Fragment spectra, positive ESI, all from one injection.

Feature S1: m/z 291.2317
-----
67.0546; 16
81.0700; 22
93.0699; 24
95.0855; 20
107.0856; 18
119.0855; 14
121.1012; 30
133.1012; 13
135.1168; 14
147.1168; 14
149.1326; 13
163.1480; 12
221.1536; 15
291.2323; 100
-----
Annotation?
Composition C19H31O2+; not identified further. Likely class: Fatty Acyls. (p = 1.00). Elutes at 7.5 min.
Peak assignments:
  m/z 67.0546 C5H7+
  m/z 81.0700 C6H9+
  m/z 93.0699 C7H9+
  m/z 95.0855 C7H11+
  m/z 107.0856 C8H11+
  m/z 119.0855 C9H11+
  m/z 121.1012 C9H13+
  m/z 133.1012 C10H13+
  m/z 135.1168 C10H15+
  m/z 147.1168 C11H15+
  m/z 149.1326 C11H17+
  m/z 163.1480 C12H19+
  m/z 221.1536 C14H21O2+
  m/z 291.2323 precursor

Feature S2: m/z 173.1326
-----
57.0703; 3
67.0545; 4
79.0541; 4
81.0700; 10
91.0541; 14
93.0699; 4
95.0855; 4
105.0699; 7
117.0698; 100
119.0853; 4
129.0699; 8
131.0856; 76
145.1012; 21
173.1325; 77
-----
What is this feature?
Composition C13H17+; not identified further. Possibly formed in the source. (p = 0.99). Elutes at 7.7 min.
Peak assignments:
  m/z 67.0545 C5H7+
  m/z 79.0541 C6H7+
  m/z 81.0700 C6H9+
  m/z 91.0541 C7H7+
  m/z 95.0855 C7H11+
  m/z 105.0699 C8H9+
  m/z 117.0698 C9H9+
  m/z 119.0853 C9H11+
  m/z 129.0699 C10H9+
  m/z 131.0856 C10H11+
  m/z 145.1012 C11H13+
  m/z 173.1325 precursor

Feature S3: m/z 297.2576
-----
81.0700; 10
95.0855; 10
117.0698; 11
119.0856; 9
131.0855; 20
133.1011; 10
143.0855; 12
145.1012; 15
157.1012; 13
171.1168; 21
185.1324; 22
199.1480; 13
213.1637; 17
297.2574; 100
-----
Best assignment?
Composition C22H33+; not identified further. (p = 0.92). Elutes at 7.7 min.
Peak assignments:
  m/z 81.0700 C6H9+
  m/z 95.0855 C7H11+
  m/z 117.0698 C9H9+
  m/z 119.0856 C9H11+
  m/z 131.0855 C10H11+
  m/z 133.1011 C10H13+
  m/z 143.0855 C11H11+
  m/z 145.1012 C11H13+
  m/z 157.1012 C12H13+
  m/z 171.1168 C13H15+
  m/z 185.1324 C14H17+
  m/z 199.1480 C15H19+
  m/z 213.1637 C16H21+
  m/z 297.2574 precursor

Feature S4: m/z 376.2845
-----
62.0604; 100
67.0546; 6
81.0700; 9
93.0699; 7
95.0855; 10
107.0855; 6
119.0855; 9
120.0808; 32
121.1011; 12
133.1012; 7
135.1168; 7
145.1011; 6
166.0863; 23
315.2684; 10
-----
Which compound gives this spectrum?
Ion formula probably C23H38NO3+. (p = 0.80). Elutes at 7.6 min.
Peak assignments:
  m/z 62.0604 C2H8NO+
  m/z 67.0546 C5H7+
  m/z 81.0700 C6H9+
  m/z 93.0699 C7H9+
  m/z 95.0855 C7H11+
  m/z 107.0855 C8H11+
  m/z 119.0855 C9H11+
  m/z 120.0808 C8H10N+
  m/z 121.1011 C9H13+
  m/z 133.1012 C10H13+
  m/z 135.1168 C10H15+
  m/z 145.1011 C11H13+
  m/z 166.0863 C9H12NO2+
  m/z 315.2684 C22H35O+

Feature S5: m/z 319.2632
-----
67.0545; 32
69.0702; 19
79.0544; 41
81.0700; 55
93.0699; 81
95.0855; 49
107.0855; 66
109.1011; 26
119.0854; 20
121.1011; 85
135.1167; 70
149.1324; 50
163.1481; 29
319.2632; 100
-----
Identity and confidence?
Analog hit: FA 18:3;O | [M+H-H2O]+ | delta +42.0470 | +C3H6. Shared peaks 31, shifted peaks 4. That gives C21H35O2+. Likely change: C3H6 more (longer chain). Elutes at 7.6 min.
Peak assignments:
  m/z 67.0545 C5H7+
  m/z 69.0702 C5H9+
  m/z 79.0544 C6H7+
  m/z 81.0700 C6H9+
  m/z 93.0699 C7H9+
  m/z 95.0855 C7H11+
  m/z 107.0855 C8H11+
  m/z 109.1011 C8H13+
  m/z 119.0854 C9H11+
  m/z 121.1011 C9H13+
  m/z 135.1167 C10H15+
  m/z 149.1324 C11H17+
  m/z 163.1481 C12H19+
  m/z 319.2632 precursor

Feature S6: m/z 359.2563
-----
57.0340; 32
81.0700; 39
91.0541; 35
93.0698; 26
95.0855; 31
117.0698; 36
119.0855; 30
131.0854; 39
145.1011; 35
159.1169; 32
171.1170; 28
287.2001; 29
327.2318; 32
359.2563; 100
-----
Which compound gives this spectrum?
Composition C23H35O3+; not identified further. (p = 1.00). Elutes at 7.7 min.
Peak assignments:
  m/z 57.0340 C3H5O+
  m/z 81.0700 C6H9+
  m/z 91.0541 C7H7+
  m/z 93.0698 C7H9+
  m/z 95.0855 C7H11+
  m/z 117.0698 C9H9+
  m/z 119.0855 C9H11+
  m/z 131.0854 C10H11+
  m/z 145.1011 C11H13+
  m/z 159.1169 C12H15+
  m/z 171.1170 C13H15+
  m/z 287.2001 C19H27O2+
  m/z 327.2318 C22H31O2+
  m/z 359.2563 precursor

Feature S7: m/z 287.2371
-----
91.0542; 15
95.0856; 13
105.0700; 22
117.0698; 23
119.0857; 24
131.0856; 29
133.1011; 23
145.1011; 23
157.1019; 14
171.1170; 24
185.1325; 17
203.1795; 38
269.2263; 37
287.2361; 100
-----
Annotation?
Composition C20H31O+; not identified further. (p = 1.00). Elutes at 7.7 min.
Peak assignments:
  m/z 91.0542 C7H7+
  m/z 95.0856 C7H11+
  m/z 105.0700 C8H9+
  m/z 117.0698 C9H9+
  m/z 119.0857 C9H11+
  m/z 131.0856 C10H11+
  m/z 133.1011 C10H13+
  m/z 145.1011 C11H13+
  m/z 157.1019 C12H13+
  m/z 171.1170 C13H15+
  m/z 185.1325 C14H17+
  m/z 203.1795 C15H23+
  m/z 269.2263 C20H29+
  m/z 287.2361 precursor

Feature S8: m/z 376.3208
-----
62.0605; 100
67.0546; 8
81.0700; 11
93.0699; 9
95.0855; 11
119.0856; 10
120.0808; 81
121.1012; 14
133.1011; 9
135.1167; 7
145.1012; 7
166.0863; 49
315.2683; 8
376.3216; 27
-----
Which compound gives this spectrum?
NAE 22:4, C24H41NO2, [M+H]+; N-acylethanolamine by its class-specific fragments. Elutes at 7.6 min.
Peak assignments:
  m/z 62.0605 C2H8NO+
  m/z 67.0546 C5H7+
  m/z 81.0700 C6H9+
  m/z 93.0699 C7H9+
  m/z 95.0855 C7H11+
  m/z 119.0856 C9H11+
  m/z 120.0808 C8H10N+
  m/z 121.1012 C9H13+
  m/z 133.1011 C10H13+
  m/z 135.1167 C10H15+
  m/z 145.1012 C11H13+
  m/z 166.0863 C9H12NO2+
  m/z 315.2683 C22H35O+
  m/z 376.3216 precursor

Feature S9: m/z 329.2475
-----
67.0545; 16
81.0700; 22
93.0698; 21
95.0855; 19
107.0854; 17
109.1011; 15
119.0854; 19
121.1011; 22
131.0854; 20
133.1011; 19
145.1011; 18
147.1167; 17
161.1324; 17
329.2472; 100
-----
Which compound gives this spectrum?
Composition C22H33O2+; not identified further. (p = 1.00). Elutes at 7.7 min.
Peak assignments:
  m/z 67.0545 C5H7+
  m/z 81.0700 C6H9+
  m/z 93.0698 C7H9+
  m/z 95.0855 C7H11+
  m/z 107.0854 C8H11+
  m/z 109.1011 C8H13+
  m/z 119.0854 C9H11+
  m/z 121.1011 C9H13+
  m/z 131.0854 C10H11+
  m/z 133.1011 C10H13+
  m/z 145.1011 C11H13+
  m/z 147.1167 C11H15+
  m/z 161.1324 C12H17+
  m/z 329.2472 precursor

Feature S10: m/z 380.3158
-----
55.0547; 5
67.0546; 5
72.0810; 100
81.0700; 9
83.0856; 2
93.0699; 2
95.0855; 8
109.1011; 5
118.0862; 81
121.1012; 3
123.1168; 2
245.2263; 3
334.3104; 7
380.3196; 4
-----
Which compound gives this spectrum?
Likely formula C23H41NO3 ([M+H]+, ion C23H42NO3+). (p = 0.97). Elutes at 7.7 min.
Peak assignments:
  m/z 55.0547 C4H7+
  m/z 67.0546 C5H7+
  m/z 72.0810 C4H10N+
  m/z 81.0700 C6H9+
  m/z 95.0855 C7H11+
  m/z 109.1011 C8H13+
  m/z 118.0862 C5H12NO2+
  m/z 334.3104 C22H40NO+
  m/z 380.3196 precursor

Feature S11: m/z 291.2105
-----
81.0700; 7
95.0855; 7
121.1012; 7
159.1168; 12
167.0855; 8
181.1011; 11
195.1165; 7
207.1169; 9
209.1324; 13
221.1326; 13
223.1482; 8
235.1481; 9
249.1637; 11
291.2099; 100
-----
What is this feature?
Ion formula probably C22H27+. (p = 0.78). Elutes at 7.7 min.
Peak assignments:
  m/z 81.0700 C6H9+
  m/z 95.0855 C7H11+
  m/z 121.1012 C9H13+
  m/z 159.1168 C12H15+
  m/z 167.0855 C13H11+
  m/z 181.1011 C14H13+
  m/z 195.1165 C15H15+
  m/z 207.1169 C16H15+
  m/z 209.1324 C16H17+
  m/z 221.1326 C17H17+
  m/z 223.1482 C17H19+
  m/z 235.1481 C18H19+
  m/z 249.1637 C19H21+
  m/z 291.2099 precursor

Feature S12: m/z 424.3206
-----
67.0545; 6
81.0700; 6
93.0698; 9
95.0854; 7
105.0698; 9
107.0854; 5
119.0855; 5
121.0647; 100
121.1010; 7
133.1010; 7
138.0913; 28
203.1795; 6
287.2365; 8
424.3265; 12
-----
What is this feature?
Composition C28H42NO2+; not identified further. (p = 1.00). Elutes at 7.6 min.
Peak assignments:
  m/z 67.0545 C5H7+
  m/z 81.0700 C6H9+
  m/z 93.0698 C7H9+
  m/z 95.0854 C7H11+
  m/z 105.0698 C8H9+
  m/z 107.0854 C8H11+
  m/z 119.0855 C9H11+
  m/z 121.0647 C8H9O+
  m/z 121.1010 C9H13+
  m/z 133.1010 C10H13+
  m/z 138.0913 C8H12NO+
  m/z 203.1795 C15H23+
  m/z 287.2365 C20H31O+

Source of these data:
Source given for the study: environmental samples
MS platform: Q Exactive
Study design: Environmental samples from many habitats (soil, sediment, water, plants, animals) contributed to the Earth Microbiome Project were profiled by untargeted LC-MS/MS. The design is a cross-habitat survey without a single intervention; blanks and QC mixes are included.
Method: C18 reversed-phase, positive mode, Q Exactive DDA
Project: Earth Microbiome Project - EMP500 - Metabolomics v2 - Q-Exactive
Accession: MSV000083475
